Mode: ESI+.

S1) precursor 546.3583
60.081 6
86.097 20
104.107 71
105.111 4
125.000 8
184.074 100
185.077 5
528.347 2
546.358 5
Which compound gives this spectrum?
Level 3: LPC 20:3 | C28H52NO7P | [M+H]+. Retention time: 306 s.
Annotated peaks: 60.081 C3H10N+; 86.097 C5H12N+; 104.107 C5H14NO+; 125.000 C2H6O4P+; 184.074 C5H15NO4P+; 546.358 C28H53NO7P+ (precursor)

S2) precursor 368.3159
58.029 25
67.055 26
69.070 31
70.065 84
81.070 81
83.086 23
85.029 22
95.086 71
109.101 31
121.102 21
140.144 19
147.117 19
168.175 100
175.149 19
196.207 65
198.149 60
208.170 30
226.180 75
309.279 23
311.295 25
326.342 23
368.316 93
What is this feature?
Best ion formula, uncertain: C22H42NO3+. Retention time: 359 s.
Annotated peaks: 58.029 C2H4NO+; 67.055 C5H7+; 69.070 C5H9+; 70.065 C4H8N+; 81.070 C6H9+; 83.086 C6H11+; 85.029 C4H5O2+; 95.086 C7H11+; 109.101 C8H13+; 121.102 C9H13+; 140.144 C9H18N+; 147.117 C11H15+; 168.175 C11H22N+; 175.149 C13H19+; 196.207 C13H26N+; 198.149 C11H20NO2+; 208.170 C13H22NO+; 226.180 C13H24NO2+; 309.279 C20H37O2+ (loss of C2H5NO); 311.295 C20H39O2+ (loss of C2H3NO); 368.316 C22H42NO3+ (precursor)

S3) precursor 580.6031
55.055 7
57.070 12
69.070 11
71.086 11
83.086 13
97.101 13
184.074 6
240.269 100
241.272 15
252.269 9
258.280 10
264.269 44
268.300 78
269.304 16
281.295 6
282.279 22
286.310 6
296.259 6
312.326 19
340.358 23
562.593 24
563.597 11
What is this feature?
C38H78NO2+; most likely C38H77NO2 as [M+H]+. No structure assigned. Retention time: 381 s.
Annotated peaks: 55.055 C4H7+; 57.070 C4H9+; 69.070 C5H9+; 71.086 C5H11+; 83.086 C6H11+; 97.101 C7H13+; 240.269 C16H34N+; 252.269 C17H34N+; 258.280 C16H36NO+; 264.269 C18H34N+; 268.300 C18H38N+; 282.279 C18H36NO+; 286.310 C18H40NO+; 312.326 C20H42NO+; 340.358 C22H46NO+; 562.593 C38H76NO+ (loss of H2O)
Candidates for C38H77NO2 [M+H]+, with the chance of each: N-[(2S,3R)-3-hydroxyoctadecan-2-yl]icosanamide, CCCCCCCCCCCCCCCCCCCC(=O)NC(C)C(O)CCCCCCCCCCCCCCC 0.07; CCCCCCCCCCCCCCCCCCCCCC(=O)NC(C)C(O)CCCCCCCCCCCCC (in silico) 0.05; CCCCCCCCCCCCCCCCCCCCCC(=O)NC(O)CCCCCCCCCCCCCCC (in silico) 0.04; none of these 0.84

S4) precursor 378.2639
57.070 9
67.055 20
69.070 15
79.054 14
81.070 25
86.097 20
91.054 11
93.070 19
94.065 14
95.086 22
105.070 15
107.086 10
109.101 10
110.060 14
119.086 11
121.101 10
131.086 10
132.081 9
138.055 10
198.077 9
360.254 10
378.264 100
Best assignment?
The ion is C22H36NO4+. Retention time: 344 s.
Annotated peaks: 57.070 C4H9+; 67.055 C5H7+; 69.070 C5H9+; 79.054 C6H7+; 81.070 C6H9+; 86.097 C5H12N+; 91.054 C7H7+; 93.070 C7H9+; 94.065 C6H8N+; 95.086 C7H11+; 105.070 C8H9+; 107.086 C8H11+; 109.101 C8H13+; 110.060 C6H8NO+; 119.086 C9H11+; 121.101 C9H13+; 131.086 C10H11+; 132.081 C9H10N+; 138.055 C7H8NO2+; 198.077 C9H12NO4+; 360.254 C22H34NO3+ (loss of H2O); 378.264 C22H36NO4+ (precursor)

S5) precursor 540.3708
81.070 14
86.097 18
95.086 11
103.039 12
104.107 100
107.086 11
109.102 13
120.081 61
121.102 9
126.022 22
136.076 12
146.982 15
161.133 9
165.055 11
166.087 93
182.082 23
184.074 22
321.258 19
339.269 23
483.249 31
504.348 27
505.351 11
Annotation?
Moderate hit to Phenylalanine conjugated chenodeoxycholic acid, CC(CCC(=O)NC(Cc1ccccc1)C(=O)O)C1CCC2C3C(O)CC4CC(O)CCC4(C)C3CCC12C; C33H49NO5 as [M+H]+. The formula is firmer than the structure. Retention time: 305 s.
Annotated peaks: 81.070 C6H9+; 95.086 C7H11+; 104.107 C5H14NO+; 107.086 C8H11+; 109.102 C8H13+; 120.081 C8H10N+; 121.102 C9H13+; 136.076 C8H10NO+; 161.133 C12H17+; 165.055 C9H9O3+; 166.087 C9H12NO2+; 182.082 C9H12NO3+; 321.258 C24H33+; 339.269 C24H35O+; 504.348 C33H46NO3+ (loss of 2 H2O)

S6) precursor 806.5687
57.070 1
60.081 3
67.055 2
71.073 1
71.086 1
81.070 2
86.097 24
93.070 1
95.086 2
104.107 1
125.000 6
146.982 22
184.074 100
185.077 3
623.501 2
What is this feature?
Lipid PC 38:6 (C46H80NO8P, [M+H]+); chains and positions are not fixed. Retention time: 337 s.
Annotated peaks: 86.097 C5H12N+; 125.000 C2H6O4P+; 184.074 C5H15NO4P+

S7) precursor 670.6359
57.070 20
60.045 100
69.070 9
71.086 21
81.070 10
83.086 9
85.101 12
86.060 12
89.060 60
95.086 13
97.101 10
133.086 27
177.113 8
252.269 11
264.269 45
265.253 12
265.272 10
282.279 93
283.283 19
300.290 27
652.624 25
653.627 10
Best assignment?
C41H84NO5+; most likely C41H83NO5 as [M+H]+. No structure assigned. Likely class: Sphingolipids. Retention time: 340 s.
Annotated peaks: 57.070 C4H9+; 60.045 C2H6NO+; 69.070 C5H9+; 71.086 C5H11+; 81.070 C6H9+; 83.086 C6H11+; 85.101 C6H13+; 86.060 C4H8NO+; 95.086 C7H11+; 97.101 C7H13+; 252.269 C17H34N+; 264.269 C18H34N+; 265.253 C18H33O+; 282.279 C18H36NO+; 300.290 C18H38NO2+; 652.624 C41H82NO4+ (loss of H2O)

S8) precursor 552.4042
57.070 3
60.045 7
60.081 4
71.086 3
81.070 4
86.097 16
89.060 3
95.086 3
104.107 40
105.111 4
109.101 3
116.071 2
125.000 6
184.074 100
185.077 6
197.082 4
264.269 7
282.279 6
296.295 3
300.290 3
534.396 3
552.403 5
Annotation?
[M+H]+ of LPC 20:0, C28H58NO7P (rule-based lipid annotation). Retention time: 345 s.
Annotated peaks: 60.045 C2H6NO+; 60.081 C3H10N+; 81.070 C6H9+; 86.097 C5H12N+; 104.107 C5H14NO+; 125.000 C2H6O4P+; 184.074 C5H15NO4P+; 197.082 C10H13O4+; 264.269 C18H34N+; 282.279 C18H36NO+; 552.403 C28H59NO7P+ (precursor)

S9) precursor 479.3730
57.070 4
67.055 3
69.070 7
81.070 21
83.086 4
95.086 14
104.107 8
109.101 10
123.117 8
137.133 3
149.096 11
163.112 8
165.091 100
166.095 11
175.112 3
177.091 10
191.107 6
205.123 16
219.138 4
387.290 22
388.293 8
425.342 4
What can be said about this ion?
C29H51O5+; most likely C29H50O5 as [M+H]+. No structure assigned. Retention time: 329 s.
Annotated peaks: 57.070 C4H9+; 69.070 C5H9+; 81.070 C6H9+; 95.086 C7H11+; 109.101 C8H13+; 123.117 C9H15+; 149.096 C10H13O+; 163.112 C11H15O+; 165.091 C10H13O2+; 177.091 C11H13O2+; 191.107 C12H15O2+; 205.123 C13H17O2+; 425.342 C29H45O2+ (loss of 3 H2O)
Candidates for C29H50O5 [M+H]+, with the chance of each: Cc1c(C)c2c(c(C)c1O)CCC(C)(CCCC(C)CCCC(C)(O)CCC(O)C(C)(C)O)O2 0.30; CCC(O)C(O)CCC(C)(O)CCCC(C)CCCC1(C)CCc2c(C)c(O)c(C)c(C)c2O1 0.06; Cc1c(C)c2c(c(C)c1O)CCC(C)(CCCC(CO)CCCC(CO)CCCC(C)CO)O2 0.05; none of these 0.59

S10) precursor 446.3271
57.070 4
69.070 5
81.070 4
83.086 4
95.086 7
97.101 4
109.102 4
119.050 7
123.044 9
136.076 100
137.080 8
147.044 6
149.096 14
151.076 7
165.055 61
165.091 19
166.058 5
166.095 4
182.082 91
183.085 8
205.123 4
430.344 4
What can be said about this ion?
The ion is C27H44NO4+. Retention time: 333 s.
Annotated peaks: 69.070 C5H9+; 81.070 C6H9+; 83.086 C6H11+; 95.086 C7H11+; 119.050 C8H7O+; 123.044 C7H7O2+; 136.076 C8H10NO+; 147.044 C9H7O2+; 149.096 C10H13O+; 151.076 C9H11O2+; 165.055 C9H9O3+; 165.091 C10H13O2+; 182.082 C9H12NO3+; 205.123 C13H17O2+

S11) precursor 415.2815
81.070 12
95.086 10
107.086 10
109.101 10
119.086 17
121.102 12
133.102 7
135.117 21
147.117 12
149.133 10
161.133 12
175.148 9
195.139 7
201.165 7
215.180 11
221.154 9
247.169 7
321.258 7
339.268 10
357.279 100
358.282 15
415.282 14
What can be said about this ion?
The ion is C24H40NaO4+. Retention time: 295 s.
Annotated peaks: 81.070 C6H9+; 95.086 C7H11+; 107.086 C8H11+; 109.101 C8H13+; 119.086 C9H11+; 121.102 C9H13+; 133.102 C10H13+; 135.117 C10H15+; 147.117 C11H15+; 149.133 C11H17+; 161.133 C12H17+; 175.148 C13H19+; 195.139 C12H19O2+; 201.165 C15H21+; 215.180 C16H23+; 221.154 C14H21O2+; 247.169 C16H23O2+; 321.258 C24H33+ (loss of H7NaO4); 339.268 C24H35O+ (loss of H5NaO3); 357.279 C24H37O2+ (loss of H3NaO2); 415.282 C24H40NaO4+ (precursor)

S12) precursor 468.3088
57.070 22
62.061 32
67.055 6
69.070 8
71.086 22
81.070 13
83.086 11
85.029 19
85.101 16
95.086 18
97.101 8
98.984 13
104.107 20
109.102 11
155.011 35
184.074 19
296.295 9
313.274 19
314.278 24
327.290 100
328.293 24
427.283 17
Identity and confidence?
The ion is C22H47NO7P+. Retention time: 314 s.
Annotated peaks: 57.070 C4H9+; 62.061 C2H8NO+; 67.055 C5H7+; 69.070 C5H9+; 71.086 C5H11+; 81.070 C6H9+; 83.086 C6H11+; 85.029 C4H5O2+; 85.101 C6H13+; 95.086 C7H11+; 97.101 C7H13+; 98.984 H4O4P+; 104.107 C5H14NO+; 109.102 C8H13+; 155.011 C3H8O5P+; 184.074 C5H15NO4P+; 296.295 C19H38NO+; 313.274 C19H37O3+; 327.290 C20H39O3+; 427.283 C20H44O7P+ (loss of C2H3N)

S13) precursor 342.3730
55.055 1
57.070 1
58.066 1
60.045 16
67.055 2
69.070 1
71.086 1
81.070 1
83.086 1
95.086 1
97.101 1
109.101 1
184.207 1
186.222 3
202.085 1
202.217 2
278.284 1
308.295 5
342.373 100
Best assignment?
C22H48NO+; most likely C22H48NO as [M]+. No structure assigned. Retention time: 294 s.
Annotated peaks: 55.055 C4H7+; 57.070 C4H9+; 58.066 C3H8N+; 60.045 C2H6NO+; 67.055 C5H7+; 69.070 C5H9+; 81.070 C6H9+; 83.086 C6H11+; 95.086 C7H11+; 109.101 C8H13+; 184.207 C12H26N+; 186.222 C12H28N+; 202.217 C12H28NO+; 342.373 C22H48NO+ (precursor)
Candidates for C22H48NO [M]+, with the chance of each: CCCCCCCCCC[N+](C)(C)CCCCCCCCCCO (in silico) 0.19; none of these 0.81

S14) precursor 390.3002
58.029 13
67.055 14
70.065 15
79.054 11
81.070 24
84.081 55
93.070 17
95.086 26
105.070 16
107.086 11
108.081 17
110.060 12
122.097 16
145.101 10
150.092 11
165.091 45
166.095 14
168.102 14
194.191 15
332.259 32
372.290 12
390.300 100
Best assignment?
The ion is C24H40NO3+. Retention time: 348 s.
Annotated peaks: 58.029 C2H4NO+; 67.055 C5H7+; 70.065 C4H8N+; 79.054 C6H7+; 81.070 C6H9+; 84.081 C5H10N+; 93.070 C7H9+; 95.086 C7H11+; 105.070 C8H9+; 107.086 C8H11+; 108.081 C7H10N+; 110.060 C6H8NO+; 122.097 C8H12N+; 145.101 C11H13+; 150.092 C9H12NO+; 165.091 C10H13O2+; 168.102 C9H14NO2+; 194.191 C13H24N+; 332.259 C21H34NO2+ (loss of C3H6O); 372.290 C24H38NO2+ (loss of H2O); 390.300 C24H40NO3+ (precursor)

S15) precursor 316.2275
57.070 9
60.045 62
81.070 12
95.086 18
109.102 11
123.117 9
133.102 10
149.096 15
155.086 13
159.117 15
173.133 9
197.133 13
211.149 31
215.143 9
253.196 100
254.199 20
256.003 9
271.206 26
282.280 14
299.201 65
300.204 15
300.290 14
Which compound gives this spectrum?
The ion is C20H30NO2+. Retention time: 302 s.
Annotated peaks: 57.070 C4H9+; 81.070 C6H9+; 95.086 C7H11+; 109.102 C8H13+; 123.117 C9H15+; 133.102 C10H13+; 149.096 C10H13O+; 155.086 C12H11+; 159.117 C12H15+; 173.133 C13H17+; 197.133 C15H17+; 211.149 C16H19+; 215.143 C15H19O+; 253.196 C19H25+ (loss of CH5NO2); 271.206 C19H27O+ (loss of CH3NO); 299.201 C20H27O2+ (loss of NH3)

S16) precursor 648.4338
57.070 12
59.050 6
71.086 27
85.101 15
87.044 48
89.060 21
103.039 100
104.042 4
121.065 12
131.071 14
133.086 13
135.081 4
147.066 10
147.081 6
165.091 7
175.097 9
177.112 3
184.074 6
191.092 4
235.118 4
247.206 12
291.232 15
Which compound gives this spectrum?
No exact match. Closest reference: Nonoxynol-9, CCCCCCCCCc1ccc(OCCOCCOCCOCCOCCOCCOCCOCCOCCO)cc1 ([M+NH4]+ 634.4525), shifted by +13.9793 (+O -H2). Formula C33H58O11, [M+NH4]+. The link is tentative. Retention time: 322 s.
Annotated peaks: 57.070 C4H9+; 71.086 C5H11+; 85.101 C6H13+; 87.044 C4H7O2+; 89.060 C4H9O2+; 103.039 C4H7O3+; 121.065 C8H9O+; 131.071 C6H11O3+; 133.086 C6H13O3+; 135.081 C9H11O+; 147.066 C6H11O4+; 147.081 C10H11O+; 165.091 C10H13O2+; 175.097 C8H15O4+; 177.112 C8H17O4+; 191.092 C8H15O5+; 235.118 C10H19O6+; 247.206 C17H27O+; 291.232 C19H31O2+

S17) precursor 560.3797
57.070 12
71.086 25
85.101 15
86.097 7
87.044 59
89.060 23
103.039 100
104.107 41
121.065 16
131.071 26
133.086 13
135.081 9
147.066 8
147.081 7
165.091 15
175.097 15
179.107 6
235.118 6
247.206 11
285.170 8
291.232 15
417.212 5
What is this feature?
The ion is C29H54NO9+. Retention time: 323 s.
Annotated peaks: 57.070 C4H9+; 71.086 C5H11+; 85.101 C6H13+; 87.044 C4H7O2+; 89.060 C4H9O2+; 103.039 C4H7O3+; 121.065 C8H9O+; 131.071 C6H11O3+; 133.086 C6H13O3+; 135.081 C9H11O+; 147.066 C6H11O4+; 147.081 C10H11O+; 165.091 C10H13O2+; 175.097 C8H15O4+; 179.107 C11H15O2+; 235.118 C10H19O6+; 247.206 C17H27O+; 285.170 C15H25O5+; 291.232 C19H31O2+; 417.212 C20H33O9+

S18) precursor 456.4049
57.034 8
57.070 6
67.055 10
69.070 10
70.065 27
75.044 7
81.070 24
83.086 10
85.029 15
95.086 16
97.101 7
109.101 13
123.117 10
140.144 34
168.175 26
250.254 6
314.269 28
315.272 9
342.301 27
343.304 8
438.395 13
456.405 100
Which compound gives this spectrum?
Best ion formula, uncertain: C27H54NO4+. Retention time: 382 s.
Annotated peaks: 57.034 C3H5O+; 57.070 C4H9+; 67.055 C5H7+; 69.070 C5H9+; 70.065 C4H8N+; 75.044 C3H7O2+; 81.070 C6H9+; 83.086 C6H11+; 85.029 C4H5O2+; 95.086 C7H11+; 97.101 C7H13+; 109.101 C8H13+; 123.117 C9H15+; 140.144 C9H18N+; 168.175 C11H22N+; 250.254 C17H32N+; 314.269 C18H36NO3+; 342.301 C20H40NO3+; 438.395 C27H52NO3+ (loss of H2O); 456.405 C27H54NO4+ (precursor)

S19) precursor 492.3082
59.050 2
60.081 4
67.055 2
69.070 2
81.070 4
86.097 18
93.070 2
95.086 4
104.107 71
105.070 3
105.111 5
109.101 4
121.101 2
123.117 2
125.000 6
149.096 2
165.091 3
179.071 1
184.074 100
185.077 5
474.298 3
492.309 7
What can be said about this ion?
lysophosphatidylcholine; LPC 16:2; C24H46NO7P; [M+H]+. Retention time: 288 s.
Annotated peaks: 60.081 C3H10N+; 86.097 C5H12N+; 104.107 C5H14NO+; 125.000 C2H6O4P+; 184.074 C5H15NO4P+; 492.309 C24H47NO7P+ (precursor)

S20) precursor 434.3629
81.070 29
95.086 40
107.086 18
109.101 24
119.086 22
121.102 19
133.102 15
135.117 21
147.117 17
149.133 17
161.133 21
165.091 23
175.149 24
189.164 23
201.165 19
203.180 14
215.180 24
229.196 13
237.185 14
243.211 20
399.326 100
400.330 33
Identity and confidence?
The ion is C27H48NO3+. Likely class: Steroids and steroid derivatives. Retention time: 292 s.
Annotated peaks: 81.070 C6H9+; 95.086 C7H11+; 107.086 C8H11+; 109.101 C8H13+; 119.086 C9H11+; 121.102 C9H13+; 133.102 C10H13+; 135.117 C10H15+; 147.117 C11H15+; 149.133 C11H17+; 161.133 C12H17+; 165.091 C10H13O2+; 175.149 C13H19+; 189.164 C14H21+; 201.165 C15H21+; 203.180 C15H23+; 215.180 C16H23+; 229.196 C17H25+; 237.185 C15H25O2+; 243.211 C18H27+; 399.326 C27H43O2+ (loss of H2O + NH3)
Candidates for C27H44O3 [M+NH4]+, with the chance of each: 3-hydroxy-5-cholestenoic acid, CC(CCCC(C)C1CCC2C3CC=C4CC(O)CCC4(C)C3CCC12C)C(=O)O 0.30; none of these 0.70

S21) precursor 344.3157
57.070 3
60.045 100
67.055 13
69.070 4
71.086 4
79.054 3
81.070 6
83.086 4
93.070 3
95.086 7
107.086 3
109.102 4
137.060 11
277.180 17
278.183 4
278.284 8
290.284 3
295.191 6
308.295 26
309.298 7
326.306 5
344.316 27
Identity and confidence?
C20H42NO3+; most likely C20H41NO3 as [M+H]+. No structure assigned. Retention time: 298 s.
Annotated peaks: 60.045 C2H6NO+; 67.055 C5H7+; 69.070 C5H9+; 81.070 C6H9+; 95.086 C7H11+; 278.284 C19H36N+ (loss of CH6O3); 308.295 C20H38NO+ (loss of 2 H2O); 326.306 C20H40NO2+ (loss of H2O); 344.316 C20H42NO3+ (precursor)

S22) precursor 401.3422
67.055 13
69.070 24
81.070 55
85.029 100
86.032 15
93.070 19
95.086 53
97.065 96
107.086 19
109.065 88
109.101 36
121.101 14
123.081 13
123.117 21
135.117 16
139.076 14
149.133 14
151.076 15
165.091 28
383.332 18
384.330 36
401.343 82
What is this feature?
The ion is C27H45O2+. Likely class: Steroids and steroid derivatives. Retention time: 345 s.
Annotated peaks: 67.055 C5H7+; 69.070 C5H9+; 81.070 C6H9+; 85.029 C4H5O2+; 93.070 C7H9+; 95.086 C7H11+; 97.065 C6H9O+; 107.086 C8H11+; 109.065 C7H9O+; 109.101 C8H13+; 121.101 C9H13+; 123.081 C8H11O+; 123.117 C9H15+; 135.117 C10H15+; 139.076 C8H11O2+; 149.133 C11H17+; 151.076 C9H11O2+; 165.091 C10H13O2+; 383.332 C27H43O+ (loss of H2O); 401.343 C27H45O2+ (precursor)

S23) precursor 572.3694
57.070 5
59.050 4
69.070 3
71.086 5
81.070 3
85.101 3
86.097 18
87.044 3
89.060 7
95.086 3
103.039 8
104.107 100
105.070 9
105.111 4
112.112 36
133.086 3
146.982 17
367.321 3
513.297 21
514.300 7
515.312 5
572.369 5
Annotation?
C28H56NNaO7P+; most likely C28H56NO7P as [M+Na]+. No structure assigned. Likely class: Glycerophospholipids. Retention time: 326 s.
Annotated peaks: 57.070 C4H9+; 59.050 C3H7O+; 71.086 C5H11+; 86.097 C5H12N+; 103.039 C4H7O3+; 104.107 C5H14NO+; 105.070 C8H9+; 112.112 C7H14N+; 146.982 C2H5NaO4P+; 513.297 C25H47NaO7P+ (loss of C3H9N); 515.312 C25H49NaO7P+ (loss of C3H7N); 572.369 C28H56NNaO7P+ (precursor)

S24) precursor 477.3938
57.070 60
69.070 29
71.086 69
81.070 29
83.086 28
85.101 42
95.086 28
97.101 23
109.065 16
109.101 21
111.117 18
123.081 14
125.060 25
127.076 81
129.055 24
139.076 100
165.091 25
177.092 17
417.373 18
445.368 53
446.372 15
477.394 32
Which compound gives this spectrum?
The ion is C30H53O4+. Retention time: 357 s.
Annotated peaks: 57.070 C4H9+; 69.070 C5H9+; 71.086 C5H11+; 81.070 C6H9+; 83.086 C6H11+; 85.101 C6H13+; 95.086 C7H11+; 97.101 C7H13+; 109.065 C7H9O+; 109.101 C8H13+; 111.117 C8H15+; 123.081 C8H11O+; 125.060 C7H9O2+; 127.076 C7H11O2+; 129.055 C6H9O3+; 139.076 C8H11O2+; 165.091 C10H13O2+; 177.092 C11H13O2+; 417.373 C28H49O2+ (loss of C2H4O2); 445.368 C29H49O3+ (loss of CH4O); 477.394 C30H53O4+ (precursor)

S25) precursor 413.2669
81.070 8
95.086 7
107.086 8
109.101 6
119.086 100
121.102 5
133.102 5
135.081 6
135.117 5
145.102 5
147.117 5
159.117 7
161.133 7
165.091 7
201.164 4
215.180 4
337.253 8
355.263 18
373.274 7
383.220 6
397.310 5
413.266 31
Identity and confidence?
C24H38NaO4+; most likely C24H38O4 as [M+Na]+. No structure assigned. Retention time: 293 s.
Annotated peaks: 81.070 C6H9+; 95.086 C7H11+; 107.086 C8H11+; 109.101 C8H13+; 119.086 C9H11+; 121.102 C9H13+; 133.102 C10H13+; 135.081 C9H11O+; 135.117 C10H15+; 145.102 C11H13+; 147.117 C11H15+; 159.117 C12H15+; 161.133 C12H17+; 165.091 C10H13O2+; 337.253 C24H33O+ (loss of H5NaO3); 355.263 C24H35O2+ (loss of H3NaO2); 383.220 C22H32NaO4+ (loss of C2H6); 413.266 C24H38NaO4+ (precursor)
Candidates for C24H38O4 [M+Na]+, with the chance of each: Apocholic acid, CC(CCC(=O)O)C1CCC2=C3CCC4CC(O)CCC4(C)C3CC(O)C21C 0.25; 6beta-Hydroxy-3-oxo-5beta-cholan-24-oic Acid, CC(CCC(=O)O)C1CCC2C3CC(O)C4CC(=O)CCC4(C)C3CCC12C 0.06; 3a,7k-chenodeoxy-cholic-acid, CC(CCC(=O)O)C1CCC2C3C(=O)CC4CC(O)CCC4(C)C3CCC12C 0.06; none of these 0.63

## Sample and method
Organism: Mus musculus
Instrument: Q-Exactive
Preparation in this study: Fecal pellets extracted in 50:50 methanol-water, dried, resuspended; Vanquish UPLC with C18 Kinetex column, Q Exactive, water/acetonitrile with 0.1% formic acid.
Run details: material: feces
Project: assorted dataset
Keywords: hypoxia atherosclerosis sleep apnea
